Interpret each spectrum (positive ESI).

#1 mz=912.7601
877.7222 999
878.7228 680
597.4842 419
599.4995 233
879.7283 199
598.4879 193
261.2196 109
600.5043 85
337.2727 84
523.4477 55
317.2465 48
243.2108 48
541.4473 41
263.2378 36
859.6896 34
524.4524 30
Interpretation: Composition C57H102NO7+; not identified further. Retention 396 s. Energy setting: 20.
Fragment ions: m/z 243.2108 C18H27+; m/z 261.2196 C18H29O+; m/z 317.2465 C21H33O2+; m/z 337.2727 C21H37O3+; m/z 523.4477 C36H59O2+; m/z 541.4473 C32H61O6+; m/z 597.4842 C39H65O4+; m/z 599.4995 C39H67O4+; m/z 877.7222 C57H97O6+ (H2O + NH3 lost); m/z 878.7228 C56H96NO6+ (CH6O lost)

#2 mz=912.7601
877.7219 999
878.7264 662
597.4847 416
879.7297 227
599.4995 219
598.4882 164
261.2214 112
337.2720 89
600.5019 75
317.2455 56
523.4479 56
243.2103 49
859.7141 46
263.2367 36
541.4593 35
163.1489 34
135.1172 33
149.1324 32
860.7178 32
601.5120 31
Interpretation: Composition C57H102NO7+; not identified further. Retention 397 s. Energy setting: 20.
Fragment ions: m/z 243.2103 C18H27+; m/z 261.2214 C18H29O+; m/z 317.2455 C21H33O2+; m/z 337.2720 C21H37O3+; m/z 523.4479 C36H59O2+; m/z 597.4847 C39H65O4+; m/z 599.4995 C39H67O4+; m/z 859.7141 C57H95O5+ (2 H2O + NH3 lost); m/z 877.7219 C57H97O6+ (H2O + NH3 lost); m/z 878.7264 C56H96NO6+ (CH6O lost)

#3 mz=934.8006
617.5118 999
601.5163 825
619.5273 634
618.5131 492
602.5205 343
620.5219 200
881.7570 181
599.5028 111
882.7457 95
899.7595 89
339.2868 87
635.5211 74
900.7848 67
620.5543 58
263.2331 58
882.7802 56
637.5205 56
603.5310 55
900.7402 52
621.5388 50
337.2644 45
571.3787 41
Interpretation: Composition C57H108NO8+; not identified further. Likely class: Glycerolipids. Retention 398 s. Energy setting: 20.
Fragment ions: m/z 339.2868 C21H39O3+; m/z 601.5163 C39H69O4+; m/z 603.5310 C39H71O4+; m/z 617.5118 C39H69O5+; m/z 619.5273 C39H71O5+; m/z 635.5211 C39H71O6+; m/z 881.7570 C57H101O6+ (2 H2O + NH3 lost); m/z 882.7802 C53H104NO8+ (C4H4 lost)

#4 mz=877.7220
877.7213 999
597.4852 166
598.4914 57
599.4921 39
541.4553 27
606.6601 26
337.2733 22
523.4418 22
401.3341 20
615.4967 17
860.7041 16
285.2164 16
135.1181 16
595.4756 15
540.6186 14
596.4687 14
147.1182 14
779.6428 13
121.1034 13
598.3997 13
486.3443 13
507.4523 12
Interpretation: Not annotated. Retention 398 s. Energy setting: 20.

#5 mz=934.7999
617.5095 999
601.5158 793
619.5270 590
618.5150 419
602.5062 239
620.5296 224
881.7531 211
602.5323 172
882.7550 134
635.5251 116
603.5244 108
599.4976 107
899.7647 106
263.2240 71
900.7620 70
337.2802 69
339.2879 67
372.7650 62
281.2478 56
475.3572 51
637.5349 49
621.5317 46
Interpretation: Composition C57H108NO8+; not identified further. Retention 399 s. Energy setting: 20.
Fragment ions: m/z 281.2478 C18H33O2+; m/z 339.2879 C21H39O3+; m/z 475.3572 C33H47O2+; m/z 601.5158 C39H69O4+; m/z 602.5323 C35H72NO6+; m/z 603.5244 C38H69NO4+•; m/z 617.5095 C39H69O5+; m/z 619.5270 C39H71O5+; m/z 635.5251 C39H71O6+; m/z 881.7531 C57H101O6+ (2 H2O + NH3 lost); m/z 882.7550 C56H100NO6+ (CH8O2 lost); m/z 899.7647 C57H103O7+ (H2O + NH3 lost); m/z 900.7620 C56H102NO7+ (CH6O lost)

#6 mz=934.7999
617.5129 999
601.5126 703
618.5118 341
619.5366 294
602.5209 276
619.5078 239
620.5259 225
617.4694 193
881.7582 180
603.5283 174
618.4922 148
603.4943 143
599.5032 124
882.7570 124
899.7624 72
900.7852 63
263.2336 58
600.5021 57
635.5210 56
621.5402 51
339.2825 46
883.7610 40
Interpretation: Composition C57H108NO8+; not identified further. Likely class: Glycerolipids. Retention 400 s. Energy setting: 20.
Fragment ions: m/z 603.4943 C38H67O5+; m/z 617.5129 C39H69O5+; m/z 618.4922 C34H68NO8+; m/z 618.5118 C38H68NO5+; m/z 620.5259 C38H70NO5+; m/z 635.5210 C39H71O6+; m/z 881.7582 C57H101O6+ (2 H2O + NH3 lost); m/z 882.7570 C56H100NO6+ (CH8O2 lost)

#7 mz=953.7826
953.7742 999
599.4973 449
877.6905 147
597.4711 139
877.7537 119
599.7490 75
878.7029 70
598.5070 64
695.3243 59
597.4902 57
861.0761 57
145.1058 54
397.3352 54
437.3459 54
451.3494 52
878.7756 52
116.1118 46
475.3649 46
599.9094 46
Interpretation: Not annotated. Retention 400 s. Energy setting: 20.

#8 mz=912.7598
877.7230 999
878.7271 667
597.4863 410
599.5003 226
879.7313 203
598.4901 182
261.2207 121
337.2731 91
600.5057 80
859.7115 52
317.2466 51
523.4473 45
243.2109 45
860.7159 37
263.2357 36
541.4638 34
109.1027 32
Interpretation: Composition C57H102NO7+; not identified further. Retention 400 s. Energy setting: 20.
Fragment ions: m/z 243.2109 C18H27+; m/z 261.2207 C18H29O+; m/z 317.2466 C21H33O2+; m/z 337.2731 C21H37O3+; m/z 523.4473 C36H59O2+; m/z 597.4863 C39H65O4+; m/z 599.5003 C39H67O4+; m/z 859.7115 C57H95O5+ (2 H2O + NH3 lost); m/z 877.7230 C57H97O6+ (H2O + NH3 lost); m/z 878.7271 C56H96NO6+ (CH6O lost)

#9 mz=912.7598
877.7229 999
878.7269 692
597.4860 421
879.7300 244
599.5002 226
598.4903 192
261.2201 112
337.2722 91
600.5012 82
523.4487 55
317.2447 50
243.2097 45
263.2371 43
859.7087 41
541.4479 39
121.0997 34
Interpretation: Composition C57H102NO7+; not identified further. Retention 402 s. Energy setting: 20.
Fragment ions: m/z 243.2097 C18H27+; m/z 261.2201 C18H29O+; m/z 263.2371 C18H31O+; m/z 337.2722 C21H37O3+; m/z 523.4487 C36H59O2+; m/z 597.4860 C39H65O4+; m/z 599.5002 C39H67O4+; m/z 877.7229 C57H97O6+ (H2O + NH3 lost); m/z 878.7269 C56H96NO6+ (CH6O lost)

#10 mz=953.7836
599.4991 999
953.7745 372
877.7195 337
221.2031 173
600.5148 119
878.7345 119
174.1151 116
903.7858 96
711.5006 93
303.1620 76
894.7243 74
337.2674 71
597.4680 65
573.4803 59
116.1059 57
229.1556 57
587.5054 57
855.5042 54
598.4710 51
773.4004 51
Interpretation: Composition C59H105N2O7+; not identified further. Another ion of the same compound would help confirm this. Retention 402 s. Energy setting: 20.
Fragment ions: m/z 116.1059 C6H14NO+; m/z 174.1151 C11H14N2+•; m/z 229.1556 C11H21N2O3+; m/z 337.2674 C16H37N2O5+; m/z 573.4803 C32H65N2O6+; m/z 587.5054 C38H67O4+; m/z 597.4680 C35H65O7+; m/z 600.5148 C39H68O4+•; m/z 877.7195 C56H95NO6+•; m/z 878.7345 C57H98O6+•; m/z 894.7243 C56H96NO7+ (C3H9N lost)

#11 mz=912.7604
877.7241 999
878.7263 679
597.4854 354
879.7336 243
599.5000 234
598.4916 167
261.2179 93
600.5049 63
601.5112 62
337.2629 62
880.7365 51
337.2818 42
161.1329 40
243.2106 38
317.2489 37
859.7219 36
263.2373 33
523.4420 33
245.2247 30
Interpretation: Composition C57H102NO7+; not identified further. Likely class: Glycerolipids. Retention 403 s. Energy setting: 20.
Fragment ions: m/z 161.1329 C12H17+; m/z 597.4854 C39H65O4+; m/z 599.5000 C39H67O4+; m/z 877.7241 C57H97O6+ (H2O + NH3 lost); m/z 878.7263 C56H96NO6+ (CH6O lost); m/z 879.7336 C56H97NO6+•

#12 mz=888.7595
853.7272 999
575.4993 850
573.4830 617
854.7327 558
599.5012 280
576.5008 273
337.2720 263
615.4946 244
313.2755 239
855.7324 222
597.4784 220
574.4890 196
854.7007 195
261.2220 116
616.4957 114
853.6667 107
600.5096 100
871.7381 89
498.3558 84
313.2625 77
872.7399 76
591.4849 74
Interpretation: C55H102NO7+; most likely C55H98O7 as [M+NH4]+. No structure assigned. Likely class: Glycerolipids. Retention 403 s. Energy setting: 20.
Fragment ions: m/z 261.2220 C18H29O+; m/z 313.2755 C19H37O3+; m/z 337.2720 C21H37O3+; m/z 575.4993 C37H67O4+; m/z 599.5012 C39H67O4+; m/z 600.5096 C39H68O4+•; m/z 615.4946 C39H67O5+; m/z 853.7272 C55H97O6+ (H2O + NH3 lost); m/z 854.7327 C55H98O6+•; m/z 871.7381 C55H99O7+ (NH3 lost); m/z 872.7399 C54H98NO7+ (CH4 lost)

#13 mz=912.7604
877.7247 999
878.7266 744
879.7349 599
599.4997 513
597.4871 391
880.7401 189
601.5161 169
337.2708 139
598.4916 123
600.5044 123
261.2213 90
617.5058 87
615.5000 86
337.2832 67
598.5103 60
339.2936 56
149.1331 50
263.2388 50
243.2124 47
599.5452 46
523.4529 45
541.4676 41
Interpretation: Composition C57H102NO7+; not identified further. Likely class: Glycerolipids. Retention 404 s. Energy setting: 20.
Fragment ions: m/z 149.1331 C11H17+; m/z 243.2124 C18H27+; m/z 261.2213 C18H29O+; m/z 263.2388 C18H31O+; m/z 523.4529 C36H59O2+; m/z 597.4871 C39H65O4+; m/z 599.4997 C39H67O4+; m/z 601.5161 C39H69O4+; m/z 615.5000 C39H67O5+; m/z 877.7247 C57H97O6+ (H2O + NH3 lost); m/z 878.7266 C56H96NO6+ (CH6O lost); m/z 879.7349 C56H97NO6+•

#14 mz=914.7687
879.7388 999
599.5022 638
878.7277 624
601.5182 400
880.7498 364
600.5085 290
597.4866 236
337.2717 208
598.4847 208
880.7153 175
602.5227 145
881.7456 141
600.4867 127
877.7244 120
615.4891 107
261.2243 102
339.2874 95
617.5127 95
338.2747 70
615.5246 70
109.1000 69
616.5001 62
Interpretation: Composition C57H104NO7+; not identified further. Likely class: Glycerolipids. Retention 404 s. Energy setting: 20.
Fragment ions: m/z 109.1000 C8H13+; m/z 337.2717 C21H37O3+; m/z 339.2874 C21H39O3+; m/z 597.4866 C39H65O4+; m/z 598.4847 C38H64NO4+; m/z 599.5022 C39H67O4+; m/z 600.4867 C34H66NO7+; m/z 601.5182 C39H69O4+; m/z 615.4891 C38H65NO5+•; m/z 617.5127 C39H69O5+; m/z 879.7388 C57H99O6+ (H2O + NH3 lost); m/z 880.7498 C57H100O6+•

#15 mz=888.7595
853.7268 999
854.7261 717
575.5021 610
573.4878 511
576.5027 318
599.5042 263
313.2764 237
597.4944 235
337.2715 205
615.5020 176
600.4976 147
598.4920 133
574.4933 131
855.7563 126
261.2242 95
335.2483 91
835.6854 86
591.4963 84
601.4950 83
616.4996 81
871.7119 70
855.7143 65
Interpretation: Composition C55H102NO7+; not identified further. Retention 404 s. Energy setting: 20.
Fragment ions: m/z 313.2764 C22H35N+•; m/z 337.2715 C21H37O3+; m/z 573.4878 C37H65O4+; m/z 575.5021 C37H67O4+; m/z 576.5027 C36H66NO4+; m/z 591.4963 C37H67O5+; m/z 598.4920 C39H66O4+•; m/z 599.5042 C39H67O4+; m/z 600.4976 C38H66NO4+; m/z 615.5020 C39H67O5+; m/z 853.7268 C55H97O6+ (H2O + NH3 lost); m/z 854.7261 C54H96NO6+ (CH6O lost)

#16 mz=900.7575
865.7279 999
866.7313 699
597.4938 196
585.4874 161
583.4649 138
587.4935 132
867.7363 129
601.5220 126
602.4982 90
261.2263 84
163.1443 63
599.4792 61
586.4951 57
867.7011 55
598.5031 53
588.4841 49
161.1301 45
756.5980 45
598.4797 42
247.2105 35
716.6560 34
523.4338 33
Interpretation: Lipid TG 53:5;O (C56H98O7, [M+NH4]+), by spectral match. Retention 404 s. Energy setting: 20.
Fragment ions: m/z 523.4338 C32H59O5+; m/z 585.4874 C38H65O4+; m/z 587.4935 C37H65NO4+•; m/z 588.4841 C33H66NO7+; m/z 598.5031 C35H68NO6+; m/z 601.5220 C39H69O4+; m/z 602.4982 C34H68NO7+; m/z 716.6560 C46H86NO4+; m/z 865.7279 C56H97O6+ (H2O + NH3 lost); m/z 866.7313 C56H98O6+•

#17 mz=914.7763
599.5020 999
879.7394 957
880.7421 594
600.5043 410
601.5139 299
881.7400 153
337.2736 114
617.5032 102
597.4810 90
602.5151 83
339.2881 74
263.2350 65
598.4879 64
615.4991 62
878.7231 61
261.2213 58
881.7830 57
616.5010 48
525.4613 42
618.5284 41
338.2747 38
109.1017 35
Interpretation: Composition C57H104NO7+; not identified further. Retention 405 s. Energy setting: 20.
Fragment ions: m/z 261.2213 C18H29O+; m/z 263.2350 C18H31O+; m/z 337.2736 C21H37O3+; m/z 339.2881 C21H39O3+; m/z 599.5020 C39H67O4+; m/z 615.4991 C39H67O5+; m/z 617.5032 C38H67NO5+•; m/z 618.5284 C35H72NO7+; m/z 879.7394 C57H99O6+ (H2O + NH3 lost); m/z 880.7421 C56H98NO6+ (CH6O lost); m/z 881.7400 C56H99NO6+•

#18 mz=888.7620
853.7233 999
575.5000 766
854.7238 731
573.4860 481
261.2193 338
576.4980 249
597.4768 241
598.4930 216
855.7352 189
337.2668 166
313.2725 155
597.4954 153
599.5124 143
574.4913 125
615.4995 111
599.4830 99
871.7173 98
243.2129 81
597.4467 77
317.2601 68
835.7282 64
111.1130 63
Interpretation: Composition C55H102NO7+; not identified further. Likely class: Glycerolipids. Retention 405 s. Energy setting: 20.
Fragment ions: m/z 261.2193 C18H29O+; m/z 313.2725 C19H37O3+; m/z 573.4860 C37H65O4+; m/z 575.5000 C37H67O4+; m/z 576.4980 C36H66NO4+; m/z 597.4768 C35H65O7+; m/z 598.4930 C39H66O4+•; m/z 615.4995 C39H67O5+; m/z 853.7233 C55H97O6+ (H2O + NH3 lost); m/z 854.7238 C54H96NO6+ (CH6O lost); m/z 855.7352 C54H97NO6+•

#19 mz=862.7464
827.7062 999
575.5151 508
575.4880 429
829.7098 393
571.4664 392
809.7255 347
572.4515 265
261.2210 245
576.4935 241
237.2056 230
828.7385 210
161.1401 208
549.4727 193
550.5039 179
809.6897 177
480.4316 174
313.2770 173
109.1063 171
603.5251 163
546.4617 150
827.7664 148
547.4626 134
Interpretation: No annotation. Retention 406 s. Energy setting: 20.

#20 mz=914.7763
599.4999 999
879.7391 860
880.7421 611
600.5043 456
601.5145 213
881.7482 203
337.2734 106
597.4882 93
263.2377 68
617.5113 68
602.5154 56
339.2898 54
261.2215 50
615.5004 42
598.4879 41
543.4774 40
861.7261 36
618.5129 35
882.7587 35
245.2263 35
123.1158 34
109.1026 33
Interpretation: Composition C57H104NO7+; not identified further. Retention 406 s. Energy setting: 20.
Fragment ions: m/z 261.2215 C18H29O+; m/z 263.2377 C18H31O+; m/z 337.2734 C21H37O3+; m/z 339.2898 C21H39O3+; m/z 597.4882 C39H65O4+; m/z 599.4999 C39H67O4+; m/z 601.5145 C39H69O4+; m/z 615.5004 C39H67O5+; m/z 617.5113 C39H69O5+; m/z 879.7391 C57H99O6+ (H2O + NH3 lost); m/z 880.7421 C56H98NO6+ (CH6O lost)

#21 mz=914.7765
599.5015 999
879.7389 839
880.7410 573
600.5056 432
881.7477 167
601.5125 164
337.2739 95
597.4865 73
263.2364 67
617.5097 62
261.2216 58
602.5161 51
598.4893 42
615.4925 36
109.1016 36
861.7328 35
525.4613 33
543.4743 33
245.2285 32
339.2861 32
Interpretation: Composition C57H104NO7+; not identified further. Retention 407 s. Energy setting: 20.
Fragment ions: m/z 261.2216 C18H29O+; m/z 263.2364 C18H31O+; m/z 337.2739 C21H37O3+; m/z 597.4865 C39H65O4+; m/z 599.5015 C39H67O4+; m/z 617.5097 C39H69O5+; m/z 879.7389 C57H99O6+ (H2O + NH3 lost); m/z 880.7410 C56H98NO6+ (CH6O lost); m/z 881.7477 C56H99NO6+•

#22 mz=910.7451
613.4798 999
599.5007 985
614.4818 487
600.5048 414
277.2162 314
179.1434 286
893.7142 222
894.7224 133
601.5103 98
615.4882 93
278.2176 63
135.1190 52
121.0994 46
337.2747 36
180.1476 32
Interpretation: Composition C55H101NNaO7+; not identified further. Another ion of the same compound would help confirm this. Retention 407 s. Energy setting: 20.
Fragment ions: m/z 179.1434 C12H19O+; m/z 277.2162 C18H29O2+; m/z 893.7142 C55H98NaO7+ (NH3 lost); m/z 894.7224 C54H97NNaO7+ (CH4 lost)

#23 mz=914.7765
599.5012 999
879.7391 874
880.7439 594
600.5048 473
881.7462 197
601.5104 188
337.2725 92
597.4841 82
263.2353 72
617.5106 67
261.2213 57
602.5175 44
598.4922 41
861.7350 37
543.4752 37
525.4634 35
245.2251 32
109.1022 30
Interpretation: Composition C57H104NO7+; not identified further. Retention 408 s. Energy setting: 20.
Fragment ions: m/z 261.2213 C18H29O+; m/z 263.2353 C18H31O+; m/z 337.2725 C21H37O3+; m/z 597.4841 C39H65O4+; m/z 599.5012 C39H67O4+; m/z 602.5175 C38H68NO4+; m/z 617.5106 C39H69O5+; m/z 879.7391 C57H99O6+ (H2O + NH3 lost); m/z 880.7439 C56H98NO6+ (CH6O lost)

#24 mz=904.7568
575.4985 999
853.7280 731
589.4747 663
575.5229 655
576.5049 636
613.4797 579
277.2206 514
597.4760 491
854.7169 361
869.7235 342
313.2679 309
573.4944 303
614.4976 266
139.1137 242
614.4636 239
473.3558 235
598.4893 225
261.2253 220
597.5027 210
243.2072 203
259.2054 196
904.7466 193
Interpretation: No confident match or formula. Retention 408 s. Energy setting: 20.

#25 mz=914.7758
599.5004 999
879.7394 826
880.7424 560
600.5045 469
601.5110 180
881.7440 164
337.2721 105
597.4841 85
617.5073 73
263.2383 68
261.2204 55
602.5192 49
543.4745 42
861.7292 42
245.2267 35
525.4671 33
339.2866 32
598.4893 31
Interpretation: Composition C57H104NO7+; not identified further. Retention 409 s. Energy setting: 20.
Fragment ions: m/z 261.2204 C18H29O+; m/z 263.2383 C18H31O+; m/z 337.2721 C21H37O3+; m/z 543.4745 C36H63O3+; m/z 597.4841 C39H65O4+; m/z 599.5004 C39H67O4+; m/z 601.5110 C38H67NO4+•; m/z 861.7292 C57H97O5+ (2 H2O + NH3 lost); m/z 879.7394 C57H99O6+ (H2O + NH3 lost); m/z 880.7424 C56H98NO6+ (CH6O lost)

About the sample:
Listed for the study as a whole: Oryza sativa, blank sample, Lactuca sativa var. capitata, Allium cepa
MS platform: Waters Xevo G2 Q-Tof
Sample: tissue: seed; organism: Cucurbita maxima
Data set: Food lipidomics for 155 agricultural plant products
